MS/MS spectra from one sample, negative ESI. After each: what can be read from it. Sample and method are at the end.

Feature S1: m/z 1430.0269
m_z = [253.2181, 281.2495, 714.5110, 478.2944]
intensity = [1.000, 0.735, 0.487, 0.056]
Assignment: The ion is C78H147N2O16P2-. Another ion of the same compound would help confirm this. Retention 592 s. CE 25.
Peak assignments: m/z 253.2181 C16H29O2-; m/z 281.2495 C18H33O2-; m/z 478.2944 C23H45NO7P-

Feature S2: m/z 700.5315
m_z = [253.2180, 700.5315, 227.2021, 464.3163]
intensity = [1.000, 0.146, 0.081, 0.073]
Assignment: The ion is C39H75NO7P-. Retention 593 s. CE 25.
Peak assignments: m/z 227.2021 C14H27O2-; m/z 253.2180 C16H29O2-; m/z 464.3163 C23H47NO6P-; m/z 700.5315 precursor

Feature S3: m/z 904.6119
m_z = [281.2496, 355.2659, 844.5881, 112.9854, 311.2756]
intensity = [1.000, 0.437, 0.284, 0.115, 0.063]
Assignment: PC 18:1_24:6, C50H86NO8P, [M+HCOO]-; phosphatidylcholine by its class-specific fragments. Retention 593 s. CE 25.
Peak assignments: m/z 281.2496 C18H33O2-; m/z 311.2756 C23H35-; m/z 355.2659 C24H35O2-; m/z 844.5881 C49H83NO8P- (C2H4O2 lost)

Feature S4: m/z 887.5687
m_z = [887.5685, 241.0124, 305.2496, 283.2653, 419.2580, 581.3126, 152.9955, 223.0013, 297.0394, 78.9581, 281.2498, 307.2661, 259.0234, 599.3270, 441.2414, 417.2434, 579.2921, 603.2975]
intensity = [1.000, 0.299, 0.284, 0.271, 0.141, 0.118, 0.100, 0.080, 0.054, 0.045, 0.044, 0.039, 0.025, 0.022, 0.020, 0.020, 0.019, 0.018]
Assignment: PI 18:0_20:3, C47H85O13P, [M-H]-; phosphatidylinositol by its class-specific fragments. Retention 594 s. CE 25.
Peak assignments: m/z 152.9955 C3H6O5P-; m/z 223.0013 C6H8O7P-; m/z 241.0124 C6H10O8P-; m/z 259.0234 C6H12O9P-; m/z 281.2498 C18H33O2-; m/z 283.2653 C18H35O2-; m/z 297.0394 C9H14O9P-; m/z 305.2496 C20H33O2-; m/z 307.2661 C20H35O2-; m/z 417.2434 C21H38O6P-; m/z 419.2580 C21H40O6P-; m/z 441.2414 C23H38O6P-; m/z 581.3126 C27H50O11P-; m/z 603.2975 C29H48O11P-; m/z 887.5685 precursor

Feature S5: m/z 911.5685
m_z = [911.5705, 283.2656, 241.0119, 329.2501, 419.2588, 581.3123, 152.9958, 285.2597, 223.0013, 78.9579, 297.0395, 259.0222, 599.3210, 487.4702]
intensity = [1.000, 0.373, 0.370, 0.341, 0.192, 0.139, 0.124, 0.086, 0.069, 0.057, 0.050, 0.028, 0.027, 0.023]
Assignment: PI 18:0_22:5, C49H85O13P, [M-H]-; phosphatidylinositol by its class-specific fragments. Retention 594 s. CE 25.
Peak assignments: m/z 152.9958 C3H6O5P-; m/z 223.0013 C6H8O7P-; m/z 241.0119 C6H10O8P-; m/z 283.2656 C18H35O2-; m/z 285.2597 C21H33-; m/z 297.0395 C9H14O9P-; m/z 329.2501 C22H33O2-; m/z 419.2588 C21H40O6P-; m/z 581.3123 C27H50O11P-; m/z 599.3210 C27H52O12P-; m/z 911.5705 precursor

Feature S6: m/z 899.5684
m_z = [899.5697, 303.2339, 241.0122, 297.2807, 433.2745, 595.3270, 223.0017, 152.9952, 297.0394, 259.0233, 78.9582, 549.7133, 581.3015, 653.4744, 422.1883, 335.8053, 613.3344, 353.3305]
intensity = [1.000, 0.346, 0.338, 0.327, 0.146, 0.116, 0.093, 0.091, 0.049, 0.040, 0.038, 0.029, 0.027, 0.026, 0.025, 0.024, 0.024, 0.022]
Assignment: phosphatidylinositol; PI 19:0_20:4; C48H85O13P; [M-H]-. Retention 594 s. CE 25.
Peak assignments: m/z 223.0017 C6H8O7P-; m/z 241.0122 C6H10O8P-; m/z 259.0233 C6H12O9P-; m/z 297.0394 C9H14O9P-; m/z 297.2807 C19H37O2-; m/z 303.2339 C20H31O2-; m/z 433.2745 C22H42O6P-; m/z 595.3270 C28H52O11P-; m/z 899.5697 precursor

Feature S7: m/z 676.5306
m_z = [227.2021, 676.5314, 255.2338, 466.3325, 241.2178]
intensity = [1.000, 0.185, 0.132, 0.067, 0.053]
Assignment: The ion is C37H75NO7P-. Likely class: Glycerophospholipids. Retention 596 s. CE 25.
Peak assignments: m/z 227.2021 C14H27O2-; m/z 241.2178 C15H29O2-; m/z 255.2338 C16H31O2-; m/z 466.3325 C23H49NO6P-; m/z 676.5314 precursor

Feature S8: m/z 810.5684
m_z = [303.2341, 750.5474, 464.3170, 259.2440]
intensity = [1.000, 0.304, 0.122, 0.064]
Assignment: Likely formula C44H80NO7P ([M+HCOO]-, ion C45H81NO9P-). Retention 598 s. CE 25.
Peak assignments: m/z 259.2440 C19H31-; m/z 303.2341 C20H31O2-; m/z 464.3170 C23H47NO6P-; m/z 750.5474 C43H77NO7P- (C2H4O2 lost)

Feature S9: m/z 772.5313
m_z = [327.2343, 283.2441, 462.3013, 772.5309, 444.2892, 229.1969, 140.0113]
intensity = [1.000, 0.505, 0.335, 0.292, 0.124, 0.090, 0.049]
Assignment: The ion is C45H75NO7P-. Retention 602 s. CE 25.
Peak assignments: m/z 140.0113 C2H7NO4P-; m/z 229.1969 C17H25-; m/z 283.2441 C21H31-; m/z 327.2343 C22H31O2-; m/z 444.2892 C23H43NO5P-; m/z 772.5309 precursor

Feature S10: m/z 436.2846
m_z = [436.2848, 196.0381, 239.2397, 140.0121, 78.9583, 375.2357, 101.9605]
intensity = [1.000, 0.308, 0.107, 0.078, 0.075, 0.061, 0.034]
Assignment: The ion is C21H43NO6P-. May be an in-source fragment. Retention 602 s. CE 25.
Peak assignments: m/z 78.9583 O3P-; m/z 140.0121 C2H7NO4P-; m/z 196.0381 C5H11NO5P-; m/z 239.2397 C16H31O- (C5H12NO5P lost); m/z 436.2848 precursor

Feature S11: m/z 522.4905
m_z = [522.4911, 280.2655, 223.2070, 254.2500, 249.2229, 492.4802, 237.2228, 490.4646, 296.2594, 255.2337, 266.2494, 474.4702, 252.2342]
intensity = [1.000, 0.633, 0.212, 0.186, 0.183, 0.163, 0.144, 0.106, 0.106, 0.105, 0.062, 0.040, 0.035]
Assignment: The ion is C33H64NO3-. Likely class: Sphingolipids. Retention 603 s. CE 25.
Peak assignments: m/z 223.2070 C15H27O-; m/z 237.2228 C16H29O-; m/z 249.2229 C17H29O-; m/z 252.2342 C16H30NO-; m/z 254.2500 C16H32NO-; m/z 255.2337 C16H31O2-; m/z 266.2494 C17H32NO-; m/z 280.2655 C18H34NO-; m/z 474.4702 C32H60NO- (CH4O2 lost); m/z 490.4646 C32H60NO2- (CH4O lost); m/z 492.4802 C32H62NO2- (CH2O lost); m/z 522.4911 precursor

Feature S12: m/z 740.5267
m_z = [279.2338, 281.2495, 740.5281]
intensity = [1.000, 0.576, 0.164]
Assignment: phosphatidylethanolamine; PE 18:1_18:2; C41H76NO8P; [M-H]-. Retention 604 s. CE 25.
Peak assignments: m/z 279.2338 C18H31O2-; m/z 281.2495 C18H33O2-; m/z 740.5281 precursor

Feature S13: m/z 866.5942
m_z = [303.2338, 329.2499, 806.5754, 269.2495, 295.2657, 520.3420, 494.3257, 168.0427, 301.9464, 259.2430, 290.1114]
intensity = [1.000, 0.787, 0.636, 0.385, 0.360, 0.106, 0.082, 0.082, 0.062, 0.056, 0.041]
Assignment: Level 3: PC 39:5 | C47H84NO8P | [M+HCOO]-. Retention 604 s. CE 25.
Peak assignments: m/z 168.0427 C4H11NO4P-; m/z 259.2430 C19H31-; m/z 269.2495 C17H33O2-; m/z 295.2657 C19H35O2-; m/z 303.2338 C20H31O2-; m/z 329.2499 C22H33O2-; m/z 494.3257 C24H49NO7P-; m/z 520.3420 C26H51NO7P-; m/z 806.5754 C46H81NO8P- (C2H4O2 lost)

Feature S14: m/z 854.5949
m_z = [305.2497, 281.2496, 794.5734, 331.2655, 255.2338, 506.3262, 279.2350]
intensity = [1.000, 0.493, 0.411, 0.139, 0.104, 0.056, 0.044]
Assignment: Lipid: PC 18:1_20:3 (C46H84NO8P, [M+HCOO]-). Retention 605 s. CE 25.
Peak assignments: m/z 255.2338 C16H31O2-; m/z 281.2496 C18H33O2-; m/z 305.2497 C20H33O2-; m/z 331.2655 C22H35O2-; m/z 506.3262 C25H49NO7P-; m/z 794.5734 C45H81NO8P- (C2H4O2 lost)

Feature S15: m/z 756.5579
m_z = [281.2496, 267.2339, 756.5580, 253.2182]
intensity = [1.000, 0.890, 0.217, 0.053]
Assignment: The ion is C42H79NO8P-. Likely class: Glycerophospholipids. Retention 605 s. CE 25.
Peak assignments: m/z 253.2182 C16H29O2-; m/z 267.2339 C17H31O2-; m/z 281.2496 C18H33O2-; m/z 756.5580 precursor

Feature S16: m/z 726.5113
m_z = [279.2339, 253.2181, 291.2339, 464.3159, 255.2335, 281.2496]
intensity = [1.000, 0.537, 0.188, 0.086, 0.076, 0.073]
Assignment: Likely formula C40H74NO8P ([M-H]-, ion C40H73NO8P-). Retention 607 s. CE 25.
Peak assignments: m/z 253.2181 C16H29O2-; m/z 255.2335 C16H31O2-; m/z 279.2339 C18H31O2-; m/z 281.2496 C18H33O2-; m/z 291.2339 C19H31O2-; m/z 464.3159 C23H47NO6P-

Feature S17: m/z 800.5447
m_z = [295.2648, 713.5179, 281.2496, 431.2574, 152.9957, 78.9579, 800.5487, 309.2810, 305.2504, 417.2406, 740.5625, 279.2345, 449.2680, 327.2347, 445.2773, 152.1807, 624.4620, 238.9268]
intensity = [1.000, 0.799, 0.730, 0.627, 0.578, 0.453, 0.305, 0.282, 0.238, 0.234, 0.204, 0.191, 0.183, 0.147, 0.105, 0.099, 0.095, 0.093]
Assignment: phosphatidylserine; PS 18:1_19:1; C43H80NO10P; [M-H]-. Double-bond positions are not determined. Retention 607 s. CE 25.
Peak assignments: m/z 152.9957 C3H6O5P-; m/z 279.2345 C18H31O2-; m/z 281.2496 C18H33O2-; m/z 295.2648 C19H35O2-; m/z 305.2504 C20H33O2-; m/z 309.2810 C20H37O2-; m/z 327.2347 C22H31O2-; m/z 431.2574 C22H40O6P-; m/z 449.2680 C22H42O7P-; m/z 624.4620 C32H67NO8P- (C11H12O2 lost); m/z 800.5487 precursor

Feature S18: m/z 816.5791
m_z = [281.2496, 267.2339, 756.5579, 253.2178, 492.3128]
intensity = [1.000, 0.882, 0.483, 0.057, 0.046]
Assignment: [M+HCOO]- of PC 17:1_18:1, C43H82NO8P (rule-based lipid annotation). Retention 607 s. CE 25.
Peak assignments: m/z 253.2178 C16H29O2-; m/z 267.2339 C17H31O2-; m/z 281.2496 C18H33O2-; m/z 756.5579 C42H79NO8P- (C2H4O2 lost)

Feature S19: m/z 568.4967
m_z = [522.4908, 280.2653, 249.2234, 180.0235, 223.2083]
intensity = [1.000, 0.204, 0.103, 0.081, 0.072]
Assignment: The ion is C34H66NO5-. Retention 607 s. CE 25.
Peak assignments: m/z 223.2083 C15H27O-; m/z 249.2234 C17H29O-; m/z 280.2653 C18H34NO-; m/z 522.4908 C33H64NO3- (CH2O2 lost)

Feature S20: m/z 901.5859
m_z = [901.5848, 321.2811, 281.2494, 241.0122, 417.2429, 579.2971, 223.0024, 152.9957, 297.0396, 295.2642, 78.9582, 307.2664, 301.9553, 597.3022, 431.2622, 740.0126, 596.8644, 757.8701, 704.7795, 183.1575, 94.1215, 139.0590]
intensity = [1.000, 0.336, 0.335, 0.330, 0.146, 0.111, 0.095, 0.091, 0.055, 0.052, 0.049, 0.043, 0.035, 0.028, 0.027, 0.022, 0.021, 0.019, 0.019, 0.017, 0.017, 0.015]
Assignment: phosphatidylinositol; PI 18:1_21:2; C48H87O13P; [M-H]-. Retention 607 s. CE 25.
Peak assignments: m/z 152.9957 C3H6O5P-; m/z 223.0024 C6H8O7P-; m/z 241.0122 C6H10O8P-; m/z 281.2494 C18H33O2-; m/z 297.0396 C9H14O9P-; m/z 321.2811 C21H37O2-; m/z 417.2429 C21H38O6P-; m/z 579.2971 C27H48O11P-; m/z 901.5848 precursor

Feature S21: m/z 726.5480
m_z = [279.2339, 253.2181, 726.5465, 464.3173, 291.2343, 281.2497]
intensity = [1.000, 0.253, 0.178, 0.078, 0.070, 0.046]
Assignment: The ion is C41H77NO7P-. Retention 608 s. CE 25.
Peak assignments: m/z 253.2181 C16H29O2-; m/z 279.2339 C18H31O2-; m/z 281.2497 C18H33O2-; m/z 291.2343 C19H31O2-; m/z 464.3173 C23H47NO6P-; m/z 726.5465 precursor

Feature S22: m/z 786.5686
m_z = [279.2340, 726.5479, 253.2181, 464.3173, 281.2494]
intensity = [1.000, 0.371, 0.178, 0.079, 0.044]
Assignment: [M+HCOO]- of PC O-34:3, C42H80NO7P. Retention 608 s. CE 25.
Peak assignments: m/z 253.2181 C16H29O2-; m/z 279.2340 C18H31O2-; m/z 281.2494 C18H33O2-; m/z 464.3173 C23H47NO6P-; m/z 726.5479 C41H77NO7P- (C2H4O2 lost)

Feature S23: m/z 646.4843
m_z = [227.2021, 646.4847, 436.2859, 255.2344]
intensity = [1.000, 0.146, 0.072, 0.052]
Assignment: The ion is C35H69NO7P-. Likely class: Glycerophospholipids. Retention 609 s. CE 25.
Peak assignments: m/z 227.2021 C14H27O2-; m/z 255.2344 C16H31O2-; m/z 436.2859 C21H43NO6P-; m/z 646.4847 precursor

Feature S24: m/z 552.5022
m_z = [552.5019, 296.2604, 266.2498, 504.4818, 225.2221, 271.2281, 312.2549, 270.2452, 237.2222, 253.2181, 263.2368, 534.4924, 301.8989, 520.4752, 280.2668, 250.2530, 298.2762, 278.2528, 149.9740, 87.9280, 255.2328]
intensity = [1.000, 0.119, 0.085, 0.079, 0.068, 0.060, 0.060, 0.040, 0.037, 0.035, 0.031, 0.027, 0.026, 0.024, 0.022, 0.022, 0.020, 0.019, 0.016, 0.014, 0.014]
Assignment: Likely formula C34H67NO4 ([M-H]-, ion C34H66NO4-). Retention 609 s. CE 25.
Peak assignments: m/z 237.2222 C16H29O-; m/z 253.2181 C16H29O2-; m/z 255.2328 C16H31O2-; m/z 266.2498 C17H32NO-; m/z 270.2452 C16H32NO2-; m/z 271.2281 C16H31O3-; m/z 296.2604 C18H34NO2-; m/z 298.2762 C18H36NO2-; m/z 312.2549 C18H34NO3-; m/z 504.4818 C33H62NO2- (CH4O2 lost); m/z 520.4752 C33H62NO3- (CH4O lost); m/z 534.4924 C34H64NO3- (H2O lost); m/z 552.5019 precursor

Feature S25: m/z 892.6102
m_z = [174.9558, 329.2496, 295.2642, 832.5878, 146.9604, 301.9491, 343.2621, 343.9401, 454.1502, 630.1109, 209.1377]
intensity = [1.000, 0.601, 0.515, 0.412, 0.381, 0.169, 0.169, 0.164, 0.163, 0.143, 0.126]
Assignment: PC 19:1_22:5, C49H86NO8P, [M+HCOO]-; phosphatidylcholine by its class-specific fragments. Retention 610 s. CE 25.
Peak assignments: m/z 295.2642 C19H35O2-; m/z 329.2496 C22H33O2-; m/z 832.5878 C48H83NO8P- (C2H4O2 lost)

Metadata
Source: Homo sapiens
Instrument: ABI Sciex 6600 TripleTOF
Genotype: wild type
Strain: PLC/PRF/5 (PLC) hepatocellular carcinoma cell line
Material: Cultured cells
Sample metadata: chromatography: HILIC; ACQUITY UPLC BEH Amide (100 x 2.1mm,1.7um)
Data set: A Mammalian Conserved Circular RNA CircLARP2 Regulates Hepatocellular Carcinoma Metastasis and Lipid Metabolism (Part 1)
